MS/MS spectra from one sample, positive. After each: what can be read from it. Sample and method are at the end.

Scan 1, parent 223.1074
205.0971: 100.0% C11H13N2O2+ (loss of H2O)
223.1072: 56.6% C11H15N2O3+ (precursor)
87.0441: 43.4% C4H7O2+
70.0654: 16.2% C4H8N+
124.0392: 9.6% C6H6NO2+ (loss of C5H9NO)
124.0754: 8.6% C7H10NO+ (loss of C4H5NO2)
119.0163: 7.3%
206.0808: 7.1% C11H12NO3+ (loss of NH3)
178.0857: 6.6% C10H12NO2+ (loss of CH3NO)
101.0599: 6.2% C5H9O2+
123.0913: 5.8% C7H11N2+
160.0990: 5.7%
132.0810: 5.3% C9H10N+ (loss of C2H5NO3)
119.0496: 5.0% C8H7O+
83.0494: 5.0% C5H7O+
165.0541: 4.1% C9H9O3+ (loss of C2H6N2)
206.0455: 3.8%
136.0762: 3.7%
150.0547: 3.7%
176.0701: 3.6%
100.0752: 3.4%
138.0552: 3.3%
92.0292: 3.3%
110.0606: 3.0%
58.0654: 3.0%
82.0655: 3.0%
80.0494: 2.8%
55.0549: 2.6%
What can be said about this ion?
Composition C11H15N2O3+; not identified further. tR 0.5 min.

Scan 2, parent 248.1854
248.1858: 100.0% C12H26NO4+ (precursor)
230.1751: 23.0% C12H24NO3+ (loss of H2O)
118.0862: 17.5% C5H12NO2+
231.0764: 17.1%
101.0597: 15.8% C5H9O2+
174.1121: 15.1% C8H16NO3+ (loss of C4H10O)
100.0756: 13.1% C5H10NO+
95.0856: 13.1% C7H11+
188.1275: 11.3% C9H18NO3+ (loss of C3H8O)
202.1430: 7.9% C10H20NO3+ (loss of C2H6O)
170.1170: 7.8% C9H16NO2+ (loss of C3H10O2)
112.0755: 7.5% C6H10NO+
55.0546: 6.1% C4H7+
113.0960: 5.7% C7H13O+
70.0655: 5.6% C4H8N+
156.1036: 5.5%
179.8257: 5.5%
230.0809: 5.3%
202.0705: 5.1%
243.1450: 5.1%
129.8481: 4.5%
193.0347: 4.3%
60.0861: 4.2%
Identity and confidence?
Composition C12H26NO4+; not identified further. tR 0.5 min.

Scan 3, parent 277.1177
277.1179: 100.0% C14H17N2O4+ (precursor)
231.0762: 70.9% C12H11N2O3+ (loss of C2H6O)
191.0812: 23.9% C10H11N2O2+ (loss of C4H6O2)
213.9183: 5.8%
240.2541: 5.6%
196.9021: 5.5%
Annotation?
Ion C14H17N2O4+, likely [M+H]+ of C14H16N2O4; structure open. tR 0.6 min.
Ranked candidates for C14H16N2O4 [M+H]+: Oxagrelate, CCOC(=O)c1c(C)cc2c(CO)n[nH]c(=O)c2c1C: 36%; not listed: 64%

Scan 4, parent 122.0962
105.0698: 100.0% C8H9+ (loss of NH3)
97.0075: 24.7%
122.0963: 11.1% C8H12N+ (precursor)
106.0730: 6.1%
99.0030: 4.9%
95.0491: 4.8%
78.9970: 4.5%
104.0084: 3.4%
67.0545: 3.4%
79.0544: 2.7%
100.0242: 2.6%
Identity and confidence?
Composition C8H12N+; not identified further. Likely class: Benzene and substituted derivatives. tR 0.6 min.

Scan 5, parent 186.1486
186.1487: 100.0% C10H20NO2+ (precursor)
140.1431: 69.9% C9H18N+ (loss of CH2O2)
86.0964: 21.6% C5H12N+
140.0706: 19.6%
84.0808: 15.6% C5H10N+
70.0653: 10.6% C4H8N+
112.0758: 9.7% C6H10NO+ (loss of C4H10O)
128.1067: 7.2% C7H14NO+ (loss of C3H6O)
160.0359: 5.3%
109.1329: 4.9%
80.0794: 4.5%
Best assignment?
Ion C10H20NO2+, likely [M+H]+ of C10H19NO2; structure open. Likely class: Carboxylic acids and derivatives. tR 0.7 min.

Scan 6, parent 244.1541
70.0653: 100.0% C4H8N+
244.1540: 61.2% C12H22NO4+ (precursor)
130.0860: 30.5% C6H12NO2+
86.0963: 14.8% C5H12N+
132.1030: 6.6%
60.9190: 5.2%
71.0687: 5.2%
55.0542: 4.9% C4H7+
Which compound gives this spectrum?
Composition C12H22NO4+; not identified further. tR 2.2 min.

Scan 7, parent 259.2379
259.2380: 100.0% C14H31N2O2+ (precursor)
140.1432: 40.0% C9H18N+
241.2273: 38.1% C14H29N2O+ (loss of H2O)
86.0964: 22.6% C5H12N+
84.0807: 16.1% C5H10N+
170.1530: 12.3% C10H20NO+ (loss of C4H11NO)
158.1536: 7.6% C9H20NO+
201.8532: 5.0%
146.0450: 4.9%
98.0964: 4.8% C6H12N+
85.0649: 4.6% C5H9O+
112.9335: 4.2%
What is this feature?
Ion C14H31N2O2+, likely [M+H]+ of C14H30N2O2; structure open. tR 2.2 min.

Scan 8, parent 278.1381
70.0653: 100.0% C4H8N+
278.1383: 39.3% C15H20NO4+ (precursor)
120.0806: 21.7% C8H10N+
130.0860: 15.1% C6H12NO2+
134.9079: 5.7%
107.0491: 5.7% C7H7O+
103.0541: 5.6% C8H7+
56.9652: 4.2%
Best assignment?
Composition C15H20NO4+; not identified further. tR 2.4 min.

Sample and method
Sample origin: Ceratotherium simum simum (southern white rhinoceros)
Instrument: Q Exactive
Latitude and longitude as deposited: 32.88 N, 117.23 W
Extract: methanol-water (1:1)
Material: feces
Sex: female
Health: healthy
Setting: zoo
Method: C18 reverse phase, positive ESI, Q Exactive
Study: SD Zoo - Rhino fecal samples 2019
Repository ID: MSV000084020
